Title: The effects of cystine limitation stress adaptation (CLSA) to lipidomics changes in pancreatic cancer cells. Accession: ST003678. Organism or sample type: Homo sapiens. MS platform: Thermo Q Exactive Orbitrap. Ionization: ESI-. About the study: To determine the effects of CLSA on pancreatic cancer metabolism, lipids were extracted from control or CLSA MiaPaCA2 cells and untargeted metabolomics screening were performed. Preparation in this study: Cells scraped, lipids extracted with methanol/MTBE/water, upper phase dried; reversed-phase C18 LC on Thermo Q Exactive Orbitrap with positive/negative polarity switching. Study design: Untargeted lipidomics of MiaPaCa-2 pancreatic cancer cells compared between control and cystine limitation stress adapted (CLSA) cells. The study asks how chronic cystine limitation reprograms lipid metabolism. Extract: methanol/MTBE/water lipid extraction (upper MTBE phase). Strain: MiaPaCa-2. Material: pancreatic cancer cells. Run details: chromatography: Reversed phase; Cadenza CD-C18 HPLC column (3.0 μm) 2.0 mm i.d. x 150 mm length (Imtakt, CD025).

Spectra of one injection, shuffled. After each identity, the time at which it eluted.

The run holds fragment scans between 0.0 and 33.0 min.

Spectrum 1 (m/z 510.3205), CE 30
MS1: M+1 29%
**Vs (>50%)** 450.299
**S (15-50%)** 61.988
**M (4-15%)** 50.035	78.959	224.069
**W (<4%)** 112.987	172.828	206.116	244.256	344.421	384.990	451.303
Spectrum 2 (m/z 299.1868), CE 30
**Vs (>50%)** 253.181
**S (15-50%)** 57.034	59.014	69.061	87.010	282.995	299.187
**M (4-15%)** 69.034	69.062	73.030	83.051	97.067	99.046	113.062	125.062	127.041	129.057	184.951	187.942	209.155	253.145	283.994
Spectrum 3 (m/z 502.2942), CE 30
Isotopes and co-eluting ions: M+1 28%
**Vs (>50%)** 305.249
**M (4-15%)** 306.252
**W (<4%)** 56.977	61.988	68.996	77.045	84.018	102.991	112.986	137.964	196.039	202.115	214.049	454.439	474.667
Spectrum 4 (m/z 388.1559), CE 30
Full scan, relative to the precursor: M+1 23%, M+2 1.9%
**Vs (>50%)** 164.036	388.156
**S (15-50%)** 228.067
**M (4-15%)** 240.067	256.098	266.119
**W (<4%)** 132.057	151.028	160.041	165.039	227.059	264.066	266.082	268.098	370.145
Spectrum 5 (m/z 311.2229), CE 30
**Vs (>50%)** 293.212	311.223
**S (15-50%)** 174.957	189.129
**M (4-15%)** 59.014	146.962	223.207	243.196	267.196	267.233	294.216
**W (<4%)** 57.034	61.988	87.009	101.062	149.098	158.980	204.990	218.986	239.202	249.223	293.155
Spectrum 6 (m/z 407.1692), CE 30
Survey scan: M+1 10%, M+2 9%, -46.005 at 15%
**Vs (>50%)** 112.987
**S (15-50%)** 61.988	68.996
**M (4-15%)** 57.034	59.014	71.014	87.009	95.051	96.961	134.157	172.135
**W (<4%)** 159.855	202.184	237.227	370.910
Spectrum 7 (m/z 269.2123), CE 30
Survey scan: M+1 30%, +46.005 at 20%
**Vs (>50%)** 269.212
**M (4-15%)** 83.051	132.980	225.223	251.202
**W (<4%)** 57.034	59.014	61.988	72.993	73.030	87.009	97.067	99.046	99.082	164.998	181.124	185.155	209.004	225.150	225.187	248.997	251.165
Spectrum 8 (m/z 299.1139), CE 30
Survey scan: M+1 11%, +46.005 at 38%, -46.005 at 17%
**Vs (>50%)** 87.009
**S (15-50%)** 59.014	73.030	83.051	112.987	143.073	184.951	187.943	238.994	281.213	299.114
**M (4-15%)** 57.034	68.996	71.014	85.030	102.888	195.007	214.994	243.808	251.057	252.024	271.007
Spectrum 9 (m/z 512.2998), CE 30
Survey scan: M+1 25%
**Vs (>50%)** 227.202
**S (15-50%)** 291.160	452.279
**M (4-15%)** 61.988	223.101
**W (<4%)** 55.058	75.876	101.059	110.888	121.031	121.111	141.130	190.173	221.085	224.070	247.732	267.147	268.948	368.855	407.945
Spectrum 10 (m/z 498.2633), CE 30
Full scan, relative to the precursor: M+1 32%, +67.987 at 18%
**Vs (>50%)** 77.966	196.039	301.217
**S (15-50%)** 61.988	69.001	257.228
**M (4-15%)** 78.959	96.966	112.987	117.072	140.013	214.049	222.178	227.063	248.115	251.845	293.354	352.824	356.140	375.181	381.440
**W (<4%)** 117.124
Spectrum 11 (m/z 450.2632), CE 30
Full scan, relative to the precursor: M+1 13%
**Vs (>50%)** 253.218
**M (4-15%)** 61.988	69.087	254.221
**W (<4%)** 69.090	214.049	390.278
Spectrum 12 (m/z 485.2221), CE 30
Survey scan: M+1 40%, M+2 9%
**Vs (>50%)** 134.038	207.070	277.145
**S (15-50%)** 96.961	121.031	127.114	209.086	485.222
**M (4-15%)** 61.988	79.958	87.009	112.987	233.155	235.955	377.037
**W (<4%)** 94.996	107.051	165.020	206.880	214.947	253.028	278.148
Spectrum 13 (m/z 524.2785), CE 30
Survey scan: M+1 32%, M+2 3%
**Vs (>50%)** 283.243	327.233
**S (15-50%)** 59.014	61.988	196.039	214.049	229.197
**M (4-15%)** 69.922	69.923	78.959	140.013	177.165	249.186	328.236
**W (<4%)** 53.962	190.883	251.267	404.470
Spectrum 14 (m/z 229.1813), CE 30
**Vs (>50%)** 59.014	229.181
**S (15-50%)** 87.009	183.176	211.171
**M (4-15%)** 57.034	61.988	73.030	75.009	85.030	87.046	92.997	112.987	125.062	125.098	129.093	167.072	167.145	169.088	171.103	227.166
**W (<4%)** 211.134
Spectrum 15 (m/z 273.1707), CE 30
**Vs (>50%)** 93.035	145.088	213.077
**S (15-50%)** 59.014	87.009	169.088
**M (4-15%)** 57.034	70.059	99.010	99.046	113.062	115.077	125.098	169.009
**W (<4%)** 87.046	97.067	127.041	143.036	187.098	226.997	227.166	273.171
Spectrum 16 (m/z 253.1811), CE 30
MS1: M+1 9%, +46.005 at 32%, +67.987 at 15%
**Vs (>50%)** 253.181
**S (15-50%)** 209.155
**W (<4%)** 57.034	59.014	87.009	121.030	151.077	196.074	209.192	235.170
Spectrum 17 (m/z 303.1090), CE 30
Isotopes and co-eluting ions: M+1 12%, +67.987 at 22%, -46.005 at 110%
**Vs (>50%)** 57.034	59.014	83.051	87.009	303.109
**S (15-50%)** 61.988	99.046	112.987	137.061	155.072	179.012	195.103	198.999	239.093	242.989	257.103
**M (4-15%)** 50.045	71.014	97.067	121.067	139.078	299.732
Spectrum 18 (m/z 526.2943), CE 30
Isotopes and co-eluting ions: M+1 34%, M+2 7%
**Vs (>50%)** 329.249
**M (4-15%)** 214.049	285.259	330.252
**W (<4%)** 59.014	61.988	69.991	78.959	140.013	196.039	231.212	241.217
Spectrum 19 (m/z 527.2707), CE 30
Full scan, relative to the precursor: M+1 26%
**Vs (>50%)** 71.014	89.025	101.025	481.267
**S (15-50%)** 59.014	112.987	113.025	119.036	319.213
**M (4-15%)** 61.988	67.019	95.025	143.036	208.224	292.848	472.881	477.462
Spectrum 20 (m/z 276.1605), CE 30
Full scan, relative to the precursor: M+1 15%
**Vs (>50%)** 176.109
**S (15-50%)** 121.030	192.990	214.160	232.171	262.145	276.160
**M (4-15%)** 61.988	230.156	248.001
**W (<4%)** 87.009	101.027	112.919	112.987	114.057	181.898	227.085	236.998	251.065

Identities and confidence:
1 (510.3205): Composition C24H49NO8P-; not identified further. Likely class: Glycerophospholipids. Elutes at 4.00 min.
Peaks:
  450.299 C22H45NO6P- (C2H4O2 lost)
  224.069 C7H15NO5P-
  78.959 O3P-
2 (299.1868): Composition C16H27O5-; not identified further. Confidence 0.99. Elutes at 2.53 min.
Peaks:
  299.187 C16H27O5- precursor
  253.181 C15H25O3- (CH2O2 lost)
  253.145 C14H21O4- (C2H6O lost)
  209.155 C13H21O2- (C3H6O3 lost)
  129.057 C6H9O3-
  113.062 C6H9O2-
  99.046 C5H7O2-
  97.067 C6H9O-
  87.010 C3H3O3-
  83.051 C5H7O-
  73.030 C3H5O2-
  69.034 C4H5O-
  59.014 C2H3O2-
  57.034 C3H5O-
3 (502.2942): LPE 20:3, C25H46NO7P, [M-H]-; lysophosphatidylethanolamine by its class-specific fragments. Elutes at 4.08 min.
Peaks:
  305.249 C20H33O2-
4 (388.1559): Likely formula C24H23NO4 ([M-H]-, ion C24H22NO4-). Elutes at 2.53 min.
Peaks:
  388.156 C24H22NO4- precursor
  266.119 C17H16NO2-
  256.098 C15H14NO3-
  240.067 C14H10NO3-
  228.067 C13H10NO3-
  164.036 C8H6NO3-
5 (311.2229): Composition C18H31O4-; not identified further. Likely class: Fatty Acyls. Confidence 0.97. Elutes at 2.43 min.
Peaks:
  311.223 C18H31O4- precursor
  293.212 C18H29O3- (H2O lost)
  267.233 C17H31O2- (CO2 lost)
  267.196 C16H27O3- (C2H4O lost)
  243.196 C14H27O3- (C4H4O lost)
  223.207 C15H27O- (C3H4O3 lost)
  59.014 C2H3O2-
  57.034 C3H5O-
6 (407.1692): Composition C19H26F3O6-; not identified further. This ion alone may not settle the call. Confidence 0.98. Elutes at 2.27 min.
Peaks:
  112.987 C2F3O2-
  87.009 C3H3O3-
  71.014 C3H3O2-
  68.996 CF3-
  59.014 C2H3O2-
  57.034 C3H5O-
7 (269.2123): Composition C16H29O3-; not identified further. Likely class: Fatty Acyls. Confidence 0.99. Elutes at 3.67 min.
Peaks:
  269.212 C16H29O3- precursor
  251.202 C16H27O2- (H2O lost)
  225.223 C15H29O- (CO2 lost)
  225.187 C14H25O2- (C2H4O lost)
  225.150 C13H21O3- (C3H8 lost)
  185.155 C11H21O2- (C5H8O lost)
  181.124 C11H17O2- (C5H12O lost)
  99.082 C6H11O-
  99.046 C5H7O2-
  87.009 C3H3O3-
  83.051 C5H7O-
  73.030 C3H5O2-
  72.993 C2HO3-
  59.014 C2H3O2-
  57.034 C3H5O-
8 (299.1139): Composition C14H19O7-; not identified further. Confidence 0.92. Elutes at 3.45 min.
Peaks:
  299.114 C14H19O7- precursor
  251.057 C12H11O6- (C2H8O lost)
  87.009 C3H3O3-
  85.030 C4H5O2-
  83.051 C5H7O-
  73.030 C3H5O2-
  71.014 C3H3O2-
  59.014 C2H3O2-
  57.034 C3H5O-
9 (512.2998): LPC 14:0, C22H46NO7P, [M+HCOO]-; lysophosphatidylcholine by its class-specific fragments. Elutes at 3.26 min.
Peaks:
  452.279 C21H43NO7P- (C2H4O2 lost)
  227.202 C14H27O2-
10 (498.2633): [M-H]- of LPE 20:5, C25H42NO7P (rule-based lipid annotation). Elutes at 3.06 min.
Peaks:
  301.217 C20H29O2-
  257.228 C19H29-
  214.049 C5H13NO6P-
  196.039 C5H11NO5P-
  140.013 C2H7NO4P-
  78.959 O3P-
11 (450.2632): Lipid: LPE 16:1 (C21H42NO7P, [M-H]-). Elutes at 3.36 min.
Peaks:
  253.218 C16H29O2-
12 (485.2221): Composition C24H37O8S-; not identified further. Likely class: Benzene and substituted derivatives. Confidence 0.96. Elutes at 2.48 min.
Peaks:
  485.222 C24H37O8S- precursor
  277.145 C16H21O4-
  233.155 C15H21O2-
  209.086 C8H17O4S-
  207.070 C8H15O4S-
  134.038 C8H6O2-•
  127.114 C8H15O-
  121.031 C7H5O2-
  96.961 HO4S-
  87.009 C3H3O3-
13 (524.2785): Fragments are those of a lysophosphatidylethanolamine. Mass fits LPE 22:6, C27H44NO7P, as [M-H]-. Elutes at 3.19 min.
Peaks:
  327.233 C22H31O2-
  283.243 C21H31-
  249.186 C16H25O2-
  229.197 C17H25-
  214.049 C5H13NO6P-
  196.039 C5H11NO5P-
  177.165 C13H21-
  140.013 C2H7NO4P-
  78.959 O3P-
  59.014 C2H3O2-
14 (229.1813): Composition C13H25O3-; not identified further. Elutes at 2.76 min.
Peaks:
  229.181 C13H25O3- precursor
  211.171 C13H23O2- (H2O lost)
  183.176 C12H23O- (CH2O2 lost)
  171.103 C9H15O3- (C4H10 lost)
  167.145 C11H19O- (C2H6O2 lost)
  125.098 C8H13O-
  125.062 C7H9O2-
  87.046 C4H7O2-
  87.009 C3H3O3-
  85.030 C4H5O2-
  75.009 C2H3O3-
  73.030 C3H5O2-
  59.014 C2H3O2-
  57.034 C3H5O-
15 (273.1707): Composition C14H25O5-; not identified further. Elutes at 2.38 min.
Peaks:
  273.171 C14H25O5- precursor
  169.088 C9H13O3-
  145.088 C7H13O3-
  125.098 C8H13O-
  115.077 C6H11O2-
  113.062 C6H9O2-
  99.046 C5H7O2-
  99.010 C4H3O3-
  93.035 C6H5O-
  87.009 C3H3O3-
  59.014 C2H3O2-
  57.034 C3H5O-
16 (253.1811): Composition C15H25O3-; not identified further. Elutes at 2.42 min.
Peaks:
  253.181 C15H25O3- precursor
  235.170 C15H23O2- (H2O lost)
  209.192 C14H25O- (CO2 lost)
  209.155 C13H21O2- (C2H4O lost)
  151.077 C9H11O2-
  121.030 C7H5O2-
  87.009 C3H3O3-
  57.034 C3H5O-
17 (303.1090): Composition C13H19O8-; not identified further. Elutes at 2.76 min.
Peaks:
  303.109 C13H19O8- precursor
  257.103 C12H17O6- (CH2O2 lost)
  239.093 C12H15O5- (CH2O2 + H2O lost)
  195.103 C11H15O3-
  155.072 C8H11O3-
  139.078 C8H11O2-
  137.061 C8H9O2-
  121.067 C8H9O-
  99.046 C5H7O2-
  97.067 C6H9O-
  87.009 C3H3O3-
  83.051 C5H7O-
  71.014 C3H3O2-
  59.014 C2H3O2-
  57.034 C3H5O-
18 (526.2943): Level 3: LPE 22:5 | C27H46NO7P | [M-H]-. Elutes at 3.62 min.
Peaks:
  329.249 C22H33O2-
  285.259 C21H33-
  214.049 C5H13NO6P-
19 (527.2707): Composition C23H43O13-; not identified further. Likely class: Fatty Acyls. Confidence 0.99. Elutes at 2.32 min.
Peaks:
  481.267 C22H41O11- (CH2O2 lost)
  319.213 C16H31O6-
  143.036 C6H7O4-
  119.036 C4H7O4-
  113.025 C5H5O3-
  101.025 C4H5O3-
  89.025 C3H5O3-
  71.014 C3H3O2-
  67.019 C4H3O-
  59.014 C2H3O2-
20 (276.1605): Ion formula probably C16H22NO3-. Confidence 0.59. Elutes at 2.31 min.
Peaks:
  276.160 C16H22NO3- precursor
  262.145 C15H20NO3- (CH2 lost)
  232.171 C15H22NO- (CO2 lost)
  230.156 C15H20NO- (CH2O2 lost)
  214.160 C15H20N- (CH2O3 lost)
  176.109 C11H14NO-
  121.030 C7H5O2-
